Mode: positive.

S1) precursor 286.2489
    (70.0654 17.1) C4H8N+
    (72.0810 19.1) C4H10N+
    (84.0808 5.9) C5H10N+
    (86.0601 4.7) C4H8NO+
    (86.0965 13.8) C5H12N+
    (95.0491 3.6) C6H7O+ (C9H25N3O lost)
    (99.0440 3.3) C5H7O2+ (C10H25N3 lost)
    (100.0757 58.7) C5H10NO+ (C10H22N2O lost)
    (101.0596 3.2) C5H9O2+ (C10H23N3 lost)
    (101.0790 3.7)
    (107.0492 5.8) C7H7O+ (C8H25N3O lost)
    (114.0914 4.8) C6H12NO+ (C9H20N2O lost)
    (114.1026 5.1) C5H12N3+ (C10H20O2 lost)
    (116.0707 7.3) C5H10NO2+ (C10H22N2 lost)
    (120.0807 3.4) C8H10N+ (C7H22N2O2 lost)
    (129.1024 9.3) C6H13N2O+ (C9H19NO lost)
    (131.1296 6.9)
    (156.1383 78.7) C9H18NO+ (C6H14N2O lost)
    (157.1415 6.3)
    (170.1539 8.2) C10H20NO+ (C5H12N2O lost)
    (171.1491 4.4) C9H19N2O+ (C6H13NO lost)
    (197.0448 5.4)
    (207.1380 3.9)
    (269.2224 4.9) C15H29N2O2+ (NH3 lost)
    (286.2487 100.0) precursor
-> Ion C15H32N3O2+, likely [M+H]+ of C15H31N3O2; structure open. Observed at 141 s.

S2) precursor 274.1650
    (57.0340 7.1) C3H5O+
    (70.0654 8.9)
    (84.0809 9.5)
    (86.0965 48.5)
    (100.0757 6.2)
    (101.0599 7.2) C5H9O2+ (C8H15NO3 lost)
    (105.0699 11.4) C8H9+ (C5H15NO5 lost)
    (116.0707 5.6)
    (128.0708 11.3)
    (133.0650 70.0) C9H9O+ (C4H15NO4 lost)
    (134.0684 6.1)
    (137.0601 100.0) C8H9O2+ (C5H15NO3 lost)
    (138.0633 5.5)
    (145.0972 10.4)
    (163.0753 7.1) C10H11O2+ (C3H13NO3 lost)
    (165.0911 51.6) C10H13O2+ (C3H11NO3 lost)
    (181.0858 7.9) C10H13O3+ (C3H11NO2 lost)
    (183.1018 19.4) C10H15O3+ (C3H9NO2 lost)
    (205.1223 8.9)
    (209.1077 7.2)
    (221.1173 6.0) C13H17O3+ (2 H2O + NH3 lost)
    (223.1331 9.1)
    (239.1281 7.0) C13H19O4+ (H2O + NH3 lost)
    (241.1066 7.6)
    (241.1437 9.5)
    (255.1127 10.2)
    (256.1158 6.9)
    (257.1387 16.2) C13H21O5+ (NH3 lost)
-> Composition C13H24NO5+; not identified further. Observed at 143 s.

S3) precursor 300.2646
    (70.0654 18.3) C4H8N+
    (72.0810 5.0) C4H10N+
    (75.0555 9.3) C2H7N2O+
    (86.0965 33.3) C5H12N+
    (100.0758 3.8) C5H10NO+
    (114.0551 13.6) C5H8NO2+ (C11H26N2 lost)
    (116.0707 17.9) C5H10NO2+ (C11H24N2 lost)
    (117.0546 3.7)
    (128.1072 70.6) C7H14NO+ (C9H20N2O lost)
    (129.1105 6.8)
    (130.0654 9.8) C9H8N+ (C7H26N2O2 lost)
    (132.0810 15.7) C9H10N+ (C7H24N2O2 lost)
    (132.1021 9.7) C6H14NO2+ (C10H20N2 lost)
    (142.1228 86.7) C8H16NO+ (C8H18N2O lost)
    (143.1181 73.3) C7H15N2O+ (C9H19NO lost)
    (144.0810 10.3) C10H10N+ (C6H24N2O2 lost)
    (151.1118 3.8) C10H15O+ (C6H19N3O lost)
    (156.1383 6.6) C9H18NO+ (C7H16N2O lost)
    (159.0917 71.5)
    (168.1385 6.3) C10H18NO+ (C6H16N2O lost)
    (170.0601 18.1)
    (171.0765 5.4)
    (171.1128 13.5) C8H15N2O2+ (C8H19N lost)
    (172.0758 4.0)
    (257.1284 3.7)
    (267.1223 5.5)
    (285.1230 40.6)
    (300.2644 100.0) precursor
-> C16H34N3O2+ fits the precursor and fragments; [M+H]+ of C16H33N3O2. Structure not assigned. Observed at 148 s.

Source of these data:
Source: Homo sapiens
MS platform: Q Exactive
Preparation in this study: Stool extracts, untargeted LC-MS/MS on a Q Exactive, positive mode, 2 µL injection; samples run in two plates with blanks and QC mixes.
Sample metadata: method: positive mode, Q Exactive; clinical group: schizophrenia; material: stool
Study: Schizophrenia and aging study
